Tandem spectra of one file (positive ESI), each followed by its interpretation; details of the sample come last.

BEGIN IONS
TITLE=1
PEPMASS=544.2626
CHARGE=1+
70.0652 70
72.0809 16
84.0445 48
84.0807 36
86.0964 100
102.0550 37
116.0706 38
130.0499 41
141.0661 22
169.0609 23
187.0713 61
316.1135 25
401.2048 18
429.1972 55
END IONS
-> Ion C23H38N5O10+, likely [M+H]+ of C23H37N5O10; structure open. Likely class: Carboxylic acids and derivatives. RT = 215 s.
Fragment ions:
70.0652 C4H8N+
72.0809 C4H10N+
84.0445 C4H6NO+
84.0807 C5H10N+
86.0964 C5H12N+
102.0550 C4H8NO2+
116.0706 C5H10NO2+
130.0499 C5H8NO3+
141.0661 C6H9N2O2+
169.0609 C7H9N2O3+
187.0713 C7H11N2O4+
401.2048 C17H29N4O7+
429.1972 C18H29N4O8+

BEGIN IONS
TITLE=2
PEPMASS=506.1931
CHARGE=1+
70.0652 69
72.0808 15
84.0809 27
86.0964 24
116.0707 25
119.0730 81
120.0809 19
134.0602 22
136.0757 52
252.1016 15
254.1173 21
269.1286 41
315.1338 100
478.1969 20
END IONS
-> Ion C27H28N3O7+, likely [M+H]+ of C27H27N3O7; structure open. Likely class: Carboxylic acids and derivatives. RT = 209 s.
Fragment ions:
70.0652 C4H8N+
72.0808 C4H10N+
84.0809 C5H10N+
86.0964 C5H12N+
116.0707 C5H10NO2+
119.0730 C8H9N+•
120.0809 C8H10N+
134.0602 C8H8NO+
136.0757 C8H10NO+
252.1016 C16H14NO2+
254.1173 C16H16NO2+
269.1286 C16H17N2O2+
315.1338 C17H19N2O4+
478.1969 C26H28N3O6+ (CO lost)
Ranked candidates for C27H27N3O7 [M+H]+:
0.12 NC1Cc2ccc(O)c(c2)Oc2ccc(cc2)CC(C(=O)O)NC(=O)C(Cc2ccc(O)cc2)NC1=O (in silico)
0.88 other

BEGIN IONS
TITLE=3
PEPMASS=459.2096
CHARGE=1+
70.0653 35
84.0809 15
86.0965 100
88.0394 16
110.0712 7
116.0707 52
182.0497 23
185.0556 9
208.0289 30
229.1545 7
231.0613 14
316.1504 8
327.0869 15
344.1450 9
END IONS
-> Ion C19H31N4O9+, likely [M+H]+ of C19H30N4O9; structure open. Likely class: Polypeptides. RT = 214 s.
Fragment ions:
70.0653 C4H8N+
84.0809 C5H10N+
86.0965 C5H12N+
88.0394 C3H6NO2+
110.0712 C5H8N3+
116.0707 C5H10NO2+
185.0556 C7H9N2O4+
229.1545 C11H21N2O3+
231.0613 C8H11N2O6+
316.1504 C13H22N3O6+
327.0869 C16H13N3O5+•
344.1450 C14H22N3O7+
Ranked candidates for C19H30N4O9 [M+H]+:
0.05 CC(C)CC(NC(=O)C(CC(=O)O)NC(=O)C(N)CC(=O)O)C(=O)N1CCCC1C(=O)O (in silico)
0.05 CCC(C)C(NC(=O)C(CC(=O)O)NC(=O)C(N)CC(=O)O)C(=O)N1CCCC1C(=O)O (in silico)
0.90 other

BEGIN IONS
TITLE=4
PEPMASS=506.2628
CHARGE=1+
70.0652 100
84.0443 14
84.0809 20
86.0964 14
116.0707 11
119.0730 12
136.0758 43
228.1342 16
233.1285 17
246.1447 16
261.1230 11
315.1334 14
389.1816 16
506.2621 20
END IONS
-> Ion C24H36N5O7+, likely [M+H]+ of C24H35N5O7; structure open. Likely class: Polypeptides. RT = 204 s.
Fragment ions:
70.0652 C4H8N+
84.0443 C4H6NO+
84.0809 C5H10N+
86.0964 C5H12N+
116.0707 C5H10NO2+
119.0730 C8H9N+•
136.0758 C8H10NO+
228.1342 C10H18N3O3+
233.1285 C13H17N2O2+
246.1447 C10H20N3O4+
389.1816 C19H25N4O5+
506.2621 C24H36N5O7+ (precursor)
Ranked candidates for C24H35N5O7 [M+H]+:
0.22 CC(C)C(NC(=O)C(CCC(N)=O)NC(=O)C(Cc1ccc(O)cc1)NC(=O)C1CCCN1)C(=O)O (in silico)
0.78 other

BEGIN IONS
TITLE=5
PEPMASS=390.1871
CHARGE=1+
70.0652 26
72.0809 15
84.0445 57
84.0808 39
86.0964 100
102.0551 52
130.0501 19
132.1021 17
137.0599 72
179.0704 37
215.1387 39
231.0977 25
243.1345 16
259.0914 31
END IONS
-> Ion C16H28N3O8+, likely [M+H]+ of C16H27N3O8; structure open. RT = 202 s.
Fragment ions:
70.0652 C4H8N+
72.0809 C4H10N+
84.0445 C4H6NO+
84.0808 C5H10N+
86.0964 C5H12N+
102.0551 C4H8NO2+
130.0501 C5H8NO3+
132.1021 C6H14NO2+
137.0599 C8H9O2+
179.0704 C10H11O3+
215.1387 C10H19N2O3+
231.0977 C9H15N2O5+
243.1345 C11H19N2O4+

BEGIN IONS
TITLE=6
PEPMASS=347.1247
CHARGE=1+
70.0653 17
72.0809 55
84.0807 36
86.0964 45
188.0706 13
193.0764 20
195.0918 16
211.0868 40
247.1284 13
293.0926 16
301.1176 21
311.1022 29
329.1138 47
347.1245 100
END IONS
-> Ion C17H19N2O6+, likely [M+H]+ of C17H18N2O6; structure open. RT = 210 s.
Fragment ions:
70.0653 C4H8N+
72.0809 C4H10N+
84.0807 C5H10N+
86.0964 C5H12N+
188.0706 C11H10NO2+
193.0764 C13H9N2+
195.0918 C13H11N2+
211.0868 C13H11N2O+
293.0926 C17H13N2O3+ (3 H2O lost)
301.1176 C16H17N2O4+ (CH2O2 lost)
311.1022 C17H15N2O4+ (2 H2O lost)
329.1138 C17H17N2O5+ (H2O lost)
347.1245 C17H19N2O6+ (precursor)

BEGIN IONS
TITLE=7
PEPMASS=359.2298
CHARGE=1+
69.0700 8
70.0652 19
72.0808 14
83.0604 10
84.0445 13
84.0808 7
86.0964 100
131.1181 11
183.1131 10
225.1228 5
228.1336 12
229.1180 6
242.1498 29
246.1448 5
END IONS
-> Ion C16H31N4O5+, likely [M+H]+ of C16H30N4O5; structure open. Likely class: Carboxylic acids and derivatives. RT = 211 s.
Fragment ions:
69.0700 C5H9+
70.0652 C4H8N+
72.0808 C4H10N+
83.0604 C4H7N2+
84.0445 C4H6NO+
84.0808 C5H10N+
86.0964 C5H12N+
131.1181 C6H15N2O+
183.1131 C9H15N2O2+
225.1228 C11H17N2O3+
228.1336 C10H18N3O3+
229.1180 C10H17N2O4+
242.1498 C11H20N3O3+
246.1448 C10H20N3O4+
Ranked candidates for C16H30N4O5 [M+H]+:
0.49 Ile-Gln-Val, CCC(C)C(N)C(=O)NC(CCC(N)=O)C(=O)NC(C(=O)O)C(C)C
0.51 other

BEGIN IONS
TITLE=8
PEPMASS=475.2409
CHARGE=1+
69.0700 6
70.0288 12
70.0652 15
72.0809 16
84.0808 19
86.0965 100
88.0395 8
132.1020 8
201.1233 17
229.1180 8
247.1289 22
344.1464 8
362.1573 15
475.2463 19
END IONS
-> Ion C20H35N4O9+, likely [M+H]+ of C20H34N4O9; structure open. Likely class: Polypeptides. RT = 215 s.
Fragment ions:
69.0700 C5H9+
70.0288 C3H4NO+
70.0652 C4H8N+
72.0809 C4H10N+
84.0808 C5H10N+
86.0965 C5H12N+
88.0395 C3H6NO2+
132.1020 C6H14NO2+
201.1233 C9H17N2O3+
229.1180 C10H17N2O4+
247.1289 C10H19N2O5+
344.1464 C14H22N3O7+
362.1573 C14H24N3O8+
475.2463 C20H35N4O9+ (precursor)

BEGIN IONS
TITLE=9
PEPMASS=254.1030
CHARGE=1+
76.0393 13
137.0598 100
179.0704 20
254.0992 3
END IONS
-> Ion C12H16NO5+, likely [M+H]+ of C12H15NO5; structure open. Likely class: Carboxylic acids and derivatives. RT = 208 s.
Fragment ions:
76.0393 C2H6NO2+
137.0598 C8H9O2+
179.0704 C10H11O3+ (C2H5NO2 lost)
Ranked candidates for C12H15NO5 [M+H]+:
0.15 2-[3-(4-hydroxy-3-methoxyphenyl)propanoylamino]acetic acid, COc1cc(CCC(=O)NCC(=O)O)ccc1O (in silico)
0.85 other

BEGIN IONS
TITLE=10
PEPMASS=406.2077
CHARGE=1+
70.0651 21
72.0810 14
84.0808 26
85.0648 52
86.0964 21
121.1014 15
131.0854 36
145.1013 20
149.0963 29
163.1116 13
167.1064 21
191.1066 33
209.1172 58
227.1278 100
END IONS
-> The ion is C18H32NO9+. Likely class: Fatty Acyls. RT = 218 s.
Fragment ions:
85.0648 C5H9O+
121.1014 C9H13+
131.0854 C10H11+
145.1013 C11H13+
149.0963 C10H13O+
163.1116 C11H15O+
167.1064 C10H15O2+
191.1066 C12H15O2+
209.1172 C12H17O3+
227.1278 C12H19O4+

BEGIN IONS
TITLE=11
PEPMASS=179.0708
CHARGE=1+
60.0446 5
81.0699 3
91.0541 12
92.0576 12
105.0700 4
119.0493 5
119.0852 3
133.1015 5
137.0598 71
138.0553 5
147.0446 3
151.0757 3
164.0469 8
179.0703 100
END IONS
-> The ion is C10H11O3+. RT = 208 s.
Fragment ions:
91.0541 C7H7+ (C3H4O3 lost)
105.0700 C8H9+ (C2H2O3 lost)
119.0493 C8H7O+ (C2H4O2 lost)
137.0598 C8H9O2+ (C2H2O lost)
151.0757 C9H11O2+ (CO lost)
164.0469 C9H8O3+•
179.0703 C10H11O3+ (precursor)

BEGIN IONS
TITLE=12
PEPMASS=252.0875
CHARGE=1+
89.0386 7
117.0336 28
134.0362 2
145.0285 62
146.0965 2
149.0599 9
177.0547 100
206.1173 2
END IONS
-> The ion is C12H14NO5+. RT = 217 s.
Fragment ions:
89.0386 C7H5+
117.0336 C8H5O+
145.0285 C9H5O2+
149.0599 C9H9O2+
177.0547 C10H9O3+ (C2H5NO2 lost)

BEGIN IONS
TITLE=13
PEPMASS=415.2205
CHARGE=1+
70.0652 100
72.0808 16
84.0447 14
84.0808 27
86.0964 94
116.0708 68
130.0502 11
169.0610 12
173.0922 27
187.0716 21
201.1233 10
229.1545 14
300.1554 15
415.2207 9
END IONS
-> Ion C18H31N4O7+, likely [M+H]+ of C18H30N4O7; structure open. RT = 215 s.
Fragment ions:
70.0652 C4H8N+
72.0808 C4H10N+
84.0447 C4H6NO+
84.0808 C5H10N+
86.0964 C5H12N+
116.0708 C5H10NO2+
130.0502 C5H8NO3+
169.0610 C7H9N2O3+
173.0922 C7H13N2O3+
187.0716 C7H11N2O4+
201.1233 C9H17N2O3+
229.1545 C11H21N2O3+
300.1554 C13H22N3O5+
415.2207 C18H31N4O7+ (precursor)

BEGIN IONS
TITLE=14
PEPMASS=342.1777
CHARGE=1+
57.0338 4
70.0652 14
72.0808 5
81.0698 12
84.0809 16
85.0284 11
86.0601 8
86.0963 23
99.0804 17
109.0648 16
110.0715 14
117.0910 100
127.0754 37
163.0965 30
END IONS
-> The ion is C13H28NO9+. Likely class: Fatty Acyls. RT = 209 s.
Fragment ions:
57.0338 C3H5O+
81.0698 C6H9+
85.0284 C4H5O2+
99.0804 C6H11O+
109.0648 C7H9O+
117.0910 C6H13O2+
127.0754 C7H11O2+
163.0965 C7H15O4+

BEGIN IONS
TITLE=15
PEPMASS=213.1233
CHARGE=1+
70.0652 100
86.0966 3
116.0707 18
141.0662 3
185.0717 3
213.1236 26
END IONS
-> The ion is C10H17N2O3+. Likely class: Carboxylic acids and derivatives. RT = 219 s.
Fragment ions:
70.0652 C4H8N+
116.0707 C5H10NO2+ (C5H7NO lost)
213.1236 C10H17N2O3+ (precursor)

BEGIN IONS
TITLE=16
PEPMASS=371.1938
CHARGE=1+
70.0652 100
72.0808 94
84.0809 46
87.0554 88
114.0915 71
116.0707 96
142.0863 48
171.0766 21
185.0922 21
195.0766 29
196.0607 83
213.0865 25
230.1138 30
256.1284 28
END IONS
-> Ion C16H27N4O6+, likely [M+H]+ of C16H26N4O6; structure open. RT = 208 s.
Fragment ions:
70.0652 C4H8N+
72.0808 C4H10N+
84.0809 C5H10N+
87.0554 C3H7N2O+
114.0915 C6H12NO+
116.0707 C5H10NO2+
142.0863 C7H12NO2+
171.0766 C7H11N2O3+
185.0922 C8H13N2O3+
195.0766 C9H11N2O3+
196.0607 C9H10NO4+
213.0865 C9H13N2O4+
230.1138 C9H16N3O4+
256.1284 C11H18N3O4+
Ranked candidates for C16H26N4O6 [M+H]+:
0.10 CC(=O)NC(C(=O)NC(CC(N)=O)C(=O)N1CCCC1C(=O)O)C(C)C (in silico)
0.90 other

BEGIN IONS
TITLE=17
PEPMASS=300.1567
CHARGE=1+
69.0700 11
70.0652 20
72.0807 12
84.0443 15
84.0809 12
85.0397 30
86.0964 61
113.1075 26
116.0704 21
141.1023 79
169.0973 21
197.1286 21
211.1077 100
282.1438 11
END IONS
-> Best ion formula, uncertain: C13H22N3O5+. Another ion of the same compound would help confirm this. RT = 210 s.
Fragment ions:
69.0700 C5H9+
70.0652 C4H8N+
72.0807 C4H10N+
84.0443 C4H6NO+
84.0809 C5H10N+
85.0397 C3H5N2O+
86.0964 C5H12N+
113.1075 C6H13N2+
116.0704 C5H10NO2+
141.1023 C7H13N2O+
169.0973 C8H13N2O2+
197.1286 C10H17N2O2+
211.1077 C10H15N2O3+ (C3H7NO2 lost)
282.1438 C13H20N3O4+ (H2O lost)

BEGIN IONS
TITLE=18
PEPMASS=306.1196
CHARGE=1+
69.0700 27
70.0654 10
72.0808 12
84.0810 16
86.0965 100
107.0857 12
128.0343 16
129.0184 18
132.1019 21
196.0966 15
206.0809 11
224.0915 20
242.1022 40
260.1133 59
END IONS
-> The ion is C12H20NO8+. Likely class: Carboxylic acids and derivatives. RT = 216 s.
Fragment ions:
69.0700 C5H9+
70.0654 C4H8N+
72.0808 C4H10N+
84.0810 C5H10N+
86.0965 C5H12N+
107.0857 C8H11+
128.0343 C5H6NO3+
129.0184 C5H5O4+
132.1019 C6H14NO2+
196.0966 C10H14NO3+
206.0809 C11H12NO3+
224.0915 C11H14NO4+ (CH6O4 lost)
242.1022 C11H16NO5+ (CH2O2 + H2O lost)
260.1133 C11H18NO6+ (CH2O2 lost)

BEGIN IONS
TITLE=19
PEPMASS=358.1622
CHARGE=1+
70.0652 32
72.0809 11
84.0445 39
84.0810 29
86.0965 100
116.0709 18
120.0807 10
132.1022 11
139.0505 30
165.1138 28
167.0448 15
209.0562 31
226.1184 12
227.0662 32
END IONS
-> The ion is C15H24N3O7+. RT = 216 s.
Fragment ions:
70.0652 C4H8N+
72.0809 C4H10N+
84.0445 C4H6NO+
84.0810 C5H10N+
86.0965 C5H12N+
116.0709 C5H10NO2+
120.0807 C8H10N+
132.1022 C6H14NO2+
139.0505 C6H7N2O2+
165.1138 C7H17O4+
167.0448 C7H7N2O3+
209.0562 C9H9N2O4+
226.1184 C10H16N3O3+
227.0662 C9H11N2O5+

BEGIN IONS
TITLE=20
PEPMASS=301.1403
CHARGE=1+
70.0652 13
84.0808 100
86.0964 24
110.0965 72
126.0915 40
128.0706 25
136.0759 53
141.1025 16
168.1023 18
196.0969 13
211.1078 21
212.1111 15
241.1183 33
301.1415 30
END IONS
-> The ion is C13H21N2O6+. Another ion of the same compound would help confirm this. RT = 213 s.
Fragment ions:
70.0652 C4H8N+
84.0808 C5H10N+
86.0964 C5H12N+
110.0965 C7H12N+
126.0915 C7H12NO+
128.0706 C6H10NO2+
136.0759 C8H10NO+
141.1025 C7H13N2O+
168.1023 C9H14NO2+
196.0969 C10H14NO3+
211.1078 C10H15N2O3+ (C3H6O3 lost)
241.1183 C11H17N2O4+ (C2H4O2 lost)
301.1415 C13H21N2O6+ (precursor)

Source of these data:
Sample origin: Mus musculus
Mass spectrometer: Q Exactive
Run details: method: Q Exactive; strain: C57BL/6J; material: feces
Dataset: Hyperglycemic Gut Antibiotic Resilience
MassIVE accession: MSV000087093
